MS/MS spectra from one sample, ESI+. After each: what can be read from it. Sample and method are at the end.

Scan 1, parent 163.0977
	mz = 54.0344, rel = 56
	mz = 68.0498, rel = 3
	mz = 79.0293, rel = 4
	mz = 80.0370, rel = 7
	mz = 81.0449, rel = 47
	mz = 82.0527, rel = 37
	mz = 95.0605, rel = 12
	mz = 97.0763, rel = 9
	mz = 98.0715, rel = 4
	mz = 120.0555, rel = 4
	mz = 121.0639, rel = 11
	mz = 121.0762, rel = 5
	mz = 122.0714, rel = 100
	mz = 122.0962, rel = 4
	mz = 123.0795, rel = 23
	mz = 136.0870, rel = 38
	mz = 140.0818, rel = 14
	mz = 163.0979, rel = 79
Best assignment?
Ion formula C8H11N4+; adduct and structure open. Retention 7.5 min.

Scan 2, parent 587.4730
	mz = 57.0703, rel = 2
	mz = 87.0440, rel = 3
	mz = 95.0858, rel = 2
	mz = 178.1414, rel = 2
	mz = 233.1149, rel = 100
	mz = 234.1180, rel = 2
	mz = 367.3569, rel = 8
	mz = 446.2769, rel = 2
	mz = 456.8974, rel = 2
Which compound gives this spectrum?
No annotation. Retention 7.5 min.

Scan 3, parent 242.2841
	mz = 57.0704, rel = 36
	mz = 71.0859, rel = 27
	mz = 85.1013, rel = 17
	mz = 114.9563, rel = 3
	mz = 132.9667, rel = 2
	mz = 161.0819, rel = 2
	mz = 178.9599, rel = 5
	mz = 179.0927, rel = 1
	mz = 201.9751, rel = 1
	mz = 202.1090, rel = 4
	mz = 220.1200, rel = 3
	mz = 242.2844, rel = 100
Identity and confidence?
Ion formula C16H36N+; adduct and structure open. Retention 7.6 min.

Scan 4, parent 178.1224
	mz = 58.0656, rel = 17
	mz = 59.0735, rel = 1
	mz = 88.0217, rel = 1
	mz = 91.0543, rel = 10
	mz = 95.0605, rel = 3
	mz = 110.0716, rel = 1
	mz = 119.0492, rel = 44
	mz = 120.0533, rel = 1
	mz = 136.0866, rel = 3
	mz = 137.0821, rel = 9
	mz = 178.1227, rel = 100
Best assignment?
Ion formula C11H16NO+; adduct and structure open. Retention 7.6 min.
Candidates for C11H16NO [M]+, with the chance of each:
- trimethyl(phenacyl)azanium, C[N+](C)(C)CC(=O)c1ccccc1 0.45
- (4-formylphenyl)methyl-trimethylazanium, C[N+](C)(C)Cc1ccc(C=O)cc1 0.07
- trimethyl-(2-oxo-1-phenylethyl)azanium, C[N+](C)(C)C(C=O)c1ccccc1 0.04
- other 0.44

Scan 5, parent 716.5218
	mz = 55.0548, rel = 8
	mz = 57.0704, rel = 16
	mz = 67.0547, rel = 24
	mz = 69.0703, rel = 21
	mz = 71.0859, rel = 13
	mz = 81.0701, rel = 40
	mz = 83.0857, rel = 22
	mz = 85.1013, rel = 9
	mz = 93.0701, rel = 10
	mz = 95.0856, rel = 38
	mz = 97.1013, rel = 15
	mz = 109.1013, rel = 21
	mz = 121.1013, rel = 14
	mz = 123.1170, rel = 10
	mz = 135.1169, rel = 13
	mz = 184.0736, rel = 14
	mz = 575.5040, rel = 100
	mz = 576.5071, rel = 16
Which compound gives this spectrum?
Ion formula C39H75NO8P+; adduct and structure open. Likely class: Glycerophospholipids. Retention 7.7 min.

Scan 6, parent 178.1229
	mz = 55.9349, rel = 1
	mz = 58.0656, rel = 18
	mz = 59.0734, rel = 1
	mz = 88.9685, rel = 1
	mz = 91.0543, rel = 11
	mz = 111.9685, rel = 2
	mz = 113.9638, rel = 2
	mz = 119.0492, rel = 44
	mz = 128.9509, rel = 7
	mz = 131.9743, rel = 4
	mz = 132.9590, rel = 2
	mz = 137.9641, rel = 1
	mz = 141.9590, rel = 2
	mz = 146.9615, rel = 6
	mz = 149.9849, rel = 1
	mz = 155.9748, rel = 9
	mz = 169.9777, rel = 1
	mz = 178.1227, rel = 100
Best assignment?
Ion formula C11H16NO+; adduct and structure open. Retention 7.8 min.
Candidates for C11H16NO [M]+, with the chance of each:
- (2-formylphenyl)methyl-trimethylazanium, C[N+](C)(C)Cc1ccccc1C=O 0.28
- trimethyl(phenacyl)azanium, C[N+](C)(C)CC(=O)c1ccccc1 0.17
- (3-formylphenyl)methyl-trimethylazanium, C[N+](C)(C)Cc1cccc(C=O)c1 0.11
- (4-formylphenyl)methyl-trimethylazanium, C[N+](C)(C)Cc1ccc(C=O)cc1 0.07
- other 0.37

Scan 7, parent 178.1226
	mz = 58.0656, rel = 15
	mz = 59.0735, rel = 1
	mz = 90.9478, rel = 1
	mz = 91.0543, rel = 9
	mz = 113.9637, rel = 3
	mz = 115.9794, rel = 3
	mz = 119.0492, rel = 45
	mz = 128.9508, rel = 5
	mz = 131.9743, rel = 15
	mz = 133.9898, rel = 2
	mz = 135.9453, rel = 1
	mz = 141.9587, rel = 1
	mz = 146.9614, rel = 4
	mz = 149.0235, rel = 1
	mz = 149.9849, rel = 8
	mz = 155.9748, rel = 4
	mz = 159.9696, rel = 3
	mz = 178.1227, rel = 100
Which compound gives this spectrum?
Ion formula C11H16NO+; adduct and structure open. Retention 8.0 min.
Candidates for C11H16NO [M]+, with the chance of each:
- (2-formylphenyl)methyl-trimethylazanium, C[N+](C)(C)Cc1ccccc1C=O 0.30
- (3-formylphenyl)methyl-trimethylazanium, C[N+](C)(C)Cc1cccc(C=O)c1 0.27
- trimethyl(phenacyl)azanium, C[N+](C)(C)CC(=O)c1ccccc1 0.10
- (4-formylphenyl)methyl-trimethylazanium, C[N+](C)(C)Cc1ccc(C=O)cc1 0.08
- other 0.25

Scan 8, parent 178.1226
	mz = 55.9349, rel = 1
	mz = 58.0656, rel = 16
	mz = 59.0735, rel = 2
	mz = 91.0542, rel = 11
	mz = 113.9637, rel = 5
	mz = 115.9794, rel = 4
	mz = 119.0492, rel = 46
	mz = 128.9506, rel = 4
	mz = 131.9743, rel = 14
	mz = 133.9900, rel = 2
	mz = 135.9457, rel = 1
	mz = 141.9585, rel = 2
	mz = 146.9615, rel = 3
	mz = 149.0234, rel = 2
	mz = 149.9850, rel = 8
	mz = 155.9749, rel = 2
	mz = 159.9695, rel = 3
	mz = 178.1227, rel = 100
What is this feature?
Ion formula C11H16NO+; adduct and structure open. Retention 8.2 min.
Candidates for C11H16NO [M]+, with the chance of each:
- (2-formylphenyl)methyl-trimethylazanium, C[N+](C)(C)Cc1ccccc1C=O 0.30
- (3-formylphenyl)methyl-trimethylazanium, C[N+](C)(C)Cc1cccc(C=O)c1 0.27
- trimethyl(phenacyl)azanium, C[N+](C)(C)CC(=O)c1ccccc1 0.10
- (4-formylphenyl)methyl-trimethylazanium, C[N+](C)(C)Cc1ccc(C=O)cc1 0.08
- other 0.25

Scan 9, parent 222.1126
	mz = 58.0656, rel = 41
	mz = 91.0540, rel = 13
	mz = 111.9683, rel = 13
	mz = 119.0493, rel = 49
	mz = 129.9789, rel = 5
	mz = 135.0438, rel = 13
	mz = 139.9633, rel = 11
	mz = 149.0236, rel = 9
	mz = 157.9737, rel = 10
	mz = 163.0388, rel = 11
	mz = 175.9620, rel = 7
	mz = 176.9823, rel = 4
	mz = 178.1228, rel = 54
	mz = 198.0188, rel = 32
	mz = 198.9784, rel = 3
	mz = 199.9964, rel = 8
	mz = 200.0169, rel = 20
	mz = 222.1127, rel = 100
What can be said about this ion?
Ion formula C12H16NO3+; adduct and structure open. Retention 8.3 min.
Candidates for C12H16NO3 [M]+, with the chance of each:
- C[N+](C)(C)CC(=O)c1ccc(C(=O)O)cc1 (in silico) 0.10
- C[N+](C)(C)C(C(=O)O)C(=O)c1ccccc1 (in silico) 0.10
- other 0.80

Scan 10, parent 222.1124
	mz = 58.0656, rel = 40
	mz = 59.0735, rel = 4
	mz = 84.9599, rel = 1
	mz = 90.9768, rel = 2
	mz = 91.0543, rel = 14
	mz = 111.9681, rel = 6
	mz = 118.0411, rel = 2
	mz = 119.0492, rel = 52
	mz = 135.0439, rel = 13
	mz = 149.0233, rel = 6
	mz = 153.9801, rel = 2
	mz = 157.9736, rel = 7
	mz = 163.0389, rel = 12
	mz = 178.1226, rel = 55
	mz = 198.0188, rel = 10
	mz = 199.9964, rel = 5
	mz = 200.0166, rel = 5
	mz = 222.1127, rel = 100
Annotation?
Ion formula C12H16NO3+; adduct and structure open. Retention 8.4 min.
Candidates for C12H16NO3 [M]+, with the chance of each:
- C[N+](C)(C)CC(=O)c1ccc(C(=O)O)cc1 (in silico) 0.10
- C[N+](C)(C)C(C(=O)O)C(=O)c1ccccc1 (in silico) 0.10
- other 0.80

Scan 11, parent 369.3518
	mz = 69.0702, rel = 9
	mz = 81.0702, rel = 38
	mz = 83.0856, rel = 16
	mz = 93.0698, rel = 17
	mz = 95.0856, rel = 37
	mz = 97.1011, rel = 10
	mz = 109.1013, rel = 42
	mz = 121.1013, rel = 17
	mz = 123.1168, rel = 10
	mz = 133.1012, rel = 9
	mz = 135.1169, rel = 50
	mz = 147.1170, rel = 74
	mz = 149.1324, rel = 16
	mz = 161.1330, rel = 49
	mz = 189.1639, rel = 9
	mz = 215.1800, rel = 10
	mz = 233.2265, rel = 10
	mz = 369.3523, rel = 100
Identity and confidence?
Ion formula C27H45+; adduct and structure open. Likely class: Steroids and steroid derivatives. Retention 8.7 min.

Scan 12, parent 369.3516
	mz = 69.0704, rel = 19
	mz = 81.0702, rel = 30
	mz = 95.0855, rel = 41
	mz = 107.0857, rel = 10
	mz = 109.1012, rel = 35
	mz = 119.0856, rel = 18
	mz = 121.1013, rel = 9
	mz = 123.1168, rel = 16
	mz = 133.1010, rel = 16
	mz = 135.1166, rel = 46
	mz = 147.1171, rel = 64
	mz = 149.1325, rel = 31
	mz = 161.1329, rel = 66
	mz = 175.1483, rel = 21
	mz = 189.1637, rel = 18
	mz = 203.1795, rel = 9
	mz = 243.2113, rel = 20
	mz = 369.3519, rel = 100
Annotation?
Ion formula C27H45+; adduct and structure open. Likely class: Steroids and steroid derivatives. Retention 8.9 min.

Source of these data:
Source: Homo sapiens
Mass spectrometer: Q Exactive
Extract: ethanol-water (9:1)
Material: vagina
Method: C18 positive ESI, Q Exactive
Clinical group: healthy
Dataset: Amerindians UrbanizationGradient
MassIVE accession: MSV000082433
